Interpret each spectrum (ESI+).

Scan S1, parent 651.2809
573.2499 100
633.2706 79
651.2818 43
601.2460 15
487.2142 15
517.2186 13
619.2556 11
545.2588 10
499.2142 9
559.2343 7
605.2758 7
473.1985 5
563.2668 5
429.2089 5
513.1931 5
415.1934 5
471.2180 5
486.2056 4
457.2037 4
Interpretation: Likely formula C37H38N4O7 ([M+H]+, ion C37H39N4O7+). Class: Tetrapyrroles and derivatives. RT = 14.5 min.
Fragment ions: 471.2180 C31H27N4O+; 486.2056 C33H28NO3+; 517.2186 C29H31N3O6+•; 559.2343 C34H31N4O4+; 573.2499 C35H33N4O4+; 601.2460 C36H33N4O5+; 605.2758 C36H37N4O5+; 619.2556 C36H35N4O6+; 633.2706 C37H37N4O6+; 651.2818 C37H39N4O7+ (precursor)

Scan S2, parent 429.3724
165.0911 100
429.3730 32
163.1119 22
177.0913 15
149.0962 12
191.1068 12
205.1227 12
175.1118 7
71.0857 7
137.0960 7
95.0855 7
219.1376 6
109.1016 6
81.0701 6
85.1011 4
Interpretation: Ion formula C29H49O2+; adduct and structure open. Class: Prenol lipids. RT = 14.6 min.
Fragment ions: 71.0857 C5H11+; 81.0701 C6H9+; 85.1011 C6H13+; 95.0855 C7H11+; 109.1016 C8H13+; 137.0960 C9H13O+; 149.0962 C10H13O+; 163.1119 C11H15O+; 165.0911 C10H13O2+; 175.1118 C12H15O+; 177.0913 C11H13O2+; 191.1068 C12H15O2+; 205.1227 C13H17O2+; 219.1376 C14H19O2+; 429.3730 C29H49O2+ (precursor)

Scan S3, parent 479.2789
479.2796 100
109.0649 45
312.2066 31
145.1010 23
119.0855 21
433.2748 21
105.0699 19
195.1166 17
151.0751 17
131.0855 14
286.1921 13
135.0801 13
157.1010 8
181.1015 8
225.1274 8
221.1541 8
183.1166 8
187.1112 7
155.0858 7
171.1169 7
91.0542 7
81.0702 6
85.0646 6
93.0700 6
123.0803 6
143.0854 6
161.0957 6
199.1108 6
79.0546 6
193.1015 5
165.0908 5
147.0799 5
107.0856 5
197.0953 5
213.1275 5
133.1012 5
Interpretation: Ion formula C30H39O5+; adduct and structure open. RT = 14.7 min.
Fragment ions: 79.0546 C6H7+; 81.0702 C6H9+; 85.0646 C5H9O+; 91.0542 C7H7+; 93.0700 C7H9+; 105.0699 C8H9+; 107.0856 C8H11+; 109.0649 C7H9O+; 119.0855 C9H11+; 123.0803 C8H11O+; 131.0855 C10H11+; 133.1012 C10H13+; 135.0801 C9H11O+; 143.0854 C11H11+; 145.1010 C11H13+; 147.0799 C10H11O+; 151.0751 C9H11O2+; 155.0858 C12H11+; 157.1010 C12H13+; 161.0957 C11H13O+; 165.0908 C10H13O2+; 171.1169 C13H15+; 181.1015 C14H13+; 183.1166 C14H15+; 187.1112 C13H15O+; 193.1015 C15H13+; 195.1166 C15H15+; 197.0953 C14H13O+; 199.1108 C14H15O+; 213.1275 C15H17O+; 221.1541 C14H21O2+; 225.1274 C16H17O+; 286.1921 C19H26O2+•; 433.2748 C29H37O3+; 479.2796 C30H39O5+ (precursor)

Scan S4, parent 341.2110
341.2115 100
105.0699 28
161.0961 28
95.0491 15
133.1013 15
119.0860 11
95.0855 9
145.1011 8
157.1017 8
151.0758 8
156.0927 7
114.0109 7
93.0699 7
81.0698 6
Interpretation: Ion formula C22H29O3+; adduct and structure open. RT = 14.8 min.
Fragment ions: 81.0698 C6H9+; 93.0699 C7H9+; 95.0491 C6H7O+; 95.0855 C7H11+; 105.0699 C8H9+; 119.0860 C9H11+; 133.1013 C10H13+; 145.1011 C11H13+; 151.0758 C9H11O2+; 156.0927 C12H12+•; 157.1017 C12H13+; 161.0961 C11H13O+; 341.2115 C22H29O3+ (precursor)

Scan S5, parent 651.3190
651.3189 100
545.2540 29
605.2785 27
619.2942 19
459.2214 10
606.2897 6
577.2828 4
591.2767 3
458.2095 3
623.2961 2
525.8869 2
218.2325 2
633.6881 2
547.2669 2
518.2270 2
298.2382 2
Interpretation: Likely formula C38H42N4O6 ([M+H]+, ion C38H43N4O6+). Class: Tetrapyrroles and derivatives. RT = 14.9 min.
Fragment ions: 298.2382 C17H32NO3+; 459.2214 C32H29NO2+•; 518.2270 C29H32N3O6+; 545.2540 C34H33N4O3+; 605.2785 C36H37N4O5+; 619.2942 C37H39N4O5+; 651.3189 C38H43N4O6+ (precursor)
Ranked candidates for C38H42N4O6 [M+H]+: COC(=O)CCC1=C(C)c2cc3[nH]c(cc4[nH]c(cc5nc(cc1n2)C(CCC(=O)OC)=C5C)c(C(C)C=O)c4C)c(C(C)C=O)c3C: 0.06; COC(=O)CCc1c(C)c2cc3nc(cc4nc(cc5[nH]c(cc1[nH]2)c(CCC(=O)OC)c5C)C(CC1CO1)=C4C)C(CC(C)=O)=C3C: 0.03; C=Cc1c(C)c2cc3[nH]c(cc4nc(cc5nc(cc1[nH]2)C(C)=C5CCC(=O)OC)C(CCC(=O)OC)=C4C)c(C)c3CCC(=O)OC (in silico): 0.03; C=Cc1c(C)c2cc3nc(c(CC(=O)OC)c4[nH]c(cc5nc(cc1[nH]2)C(C)=C5CC)c(C)c4C(=O)OCC)C(CCC(=O)OC)=C3C (in silico): 0.03; not listed: 0.85

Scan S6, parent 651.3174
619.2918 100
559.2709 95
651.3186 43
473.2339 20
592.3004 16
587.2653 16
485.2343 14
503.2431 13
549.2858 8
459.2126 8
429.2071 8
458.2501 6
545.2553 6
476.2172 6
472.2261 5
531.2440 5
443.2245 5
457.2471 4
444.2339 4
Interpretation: Likely formula C38H42N4O6 ([M+H]+, ion C38H43N4O6+). Class: Tetrapyrroles and derivatives. RT = 15.3 min.
Fragment ions: 444.2339 C32H30NO+; 457.2471 C29H33N2O3+; 459.2126 C36H27+; 472.2261 C33H30NO2+; 476.2172 C27H30N3O5+; 545.2553 C34H33N4O3+; 549.2858 C34H37N4O3+; 559.2709 C35H35N4O3+; 587.2653 C36H35N4O4+; 619.2918 C37H39N4O5+; 651.3186 C38H43N4O6+ (precursor)

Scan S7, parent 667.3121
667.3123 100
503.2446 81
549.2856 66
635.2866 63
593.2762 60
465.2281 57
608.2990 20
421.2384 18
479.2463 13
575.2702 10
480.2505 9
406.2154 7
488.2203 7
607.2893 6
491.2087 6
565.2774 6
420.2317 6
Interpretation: Likely formula C38H42N4O7 ([M+H]+, ion C38H43N4O7+). Class: Tetrapyrroles and derivatives. RT = 15.4 min.
Fragment ions: 420.2317 C30H30NO+; 491.2087 C30H27N4O3+; 593.2762 C35H37N4O5+; 607.2893 C36H39N4O5+; 635.2866 C37H39N4O6+; 667.3123 C38H43N4O7+ (precursor)
Ranked candidates for C38H42N4O7 [M+H]+: COC(=O)CCC1=C(C)c2cc3[nH]c(cc4nc(cc5[nH]c(cc1n2)c(C)c5CCC(=O)OC)C(CCC(=O)OC)=C4C)c(C)c3C(C)=O: 0.27; C=Cc1c2[nH]c(c1C)C=C1N=C(C(=C(O)C(=O)OC)C3=NC(=CC4=NC(=C2)C(C)=C4CC)C(C)=C3C(=O)OC)C(CCC(=O)OCC)C1C: 0.13; CCC1=C(C)C2=NC1=CC1=C(C)C3=C(O)C(C)(C(=O)OC)C(=C4NC(=CC5=NC(=C2)C(CC(=O)OC)=C5C)C(C)C4CCC(=O)OC)C3=N1: 0.07; C=Cc1c(C)c2cc3nc(c4c5nc(cc6[nH]c(cc1[nH]2)c(C)c6CC)C(C)=C5C(=O)OC4(O)C(=O)OCC)C(CCC(=O)OCC)C3C: 0.04; COC(=O)CCC1=C(C)C2=NC1=Cc1[nH]c(c(=C(C)O)c1C)=CC1=NC(=CC3=NC(=C2)C(C)=C3CCC(=O)OC)C(CCC(=O)OC)=C1C: 0.04; not listed: 0.45

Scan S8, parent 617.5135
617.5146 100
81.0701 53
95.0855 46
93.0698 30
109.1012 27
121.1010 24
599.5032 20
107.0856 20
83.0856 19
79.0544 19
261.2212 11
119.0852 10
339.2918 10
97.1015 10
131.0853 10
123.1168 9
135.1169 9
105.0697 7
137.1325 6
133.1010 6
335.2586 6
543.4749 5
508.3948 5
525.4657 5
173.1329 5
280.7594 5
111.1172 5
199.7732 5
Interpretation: Ion formula probably C39H69O5+. RT = 15.4 min.
Fragment ions: 79.0544 C6H7+; 81.0701 C6H9+; 83.0856 C6H11+; 93.0698 C7H9+; 95.0855 C7H11+; 97.1015 C7H13+; 105.0697 C8H9+; 107.0856 C8H11+; 109.1012 C8H13+; 111.1172 C8H15+; 119.0852 C9H11+; 121.1010 C9H13+; 123.1168 C9H15+; 131.0853 C10H11+; 133.1010 C10H13+; 135.1169 C10H15+; 137.1325 C10H17+; 173.1329 C13H17+; 261.2212 C18H29O+; 335.2586 C21H35O3+; 525.4657 C36H61O2+; 543.4749 C36H63O3+; 599.5032 C39H67O4+; 617.5146 C39H69O5+ (precursor)

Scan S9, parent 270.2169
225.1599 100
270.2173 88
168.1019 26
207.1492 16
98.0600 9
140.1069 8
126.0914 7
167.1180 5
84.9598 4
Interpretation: Likely formula C14H27N3O2 ([M+H]+, ion C14H28N3O2+). RT = 15.5 min.
Fragment ions: 98.0600 C5H8NO+; 126.0914 C7H12NO+; 140.1069 C8H14NO+; 167.1180 C9H15N2O+; 168.1019 C9H14NO2+; 207.1492 C12H19N2O+; 225.1599 C12H21N2O2+; 270.2173 C14H28N3O2+ (precursor)

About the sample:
Organism or sample type: Solanum lycopersicum
Instrument: Q Exactive
Study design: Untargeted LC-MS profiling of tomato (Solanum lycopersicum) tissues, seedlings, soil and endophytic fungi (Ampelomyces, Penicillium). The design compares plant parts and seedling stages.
This injection: method: Scherzo column, positive ESI, Q Exactive; material: Leaves; extract: methanol-water (1:1)
Dataset: Tomato Endophyte Positive Mode
Tags: Tomato, Endophyte
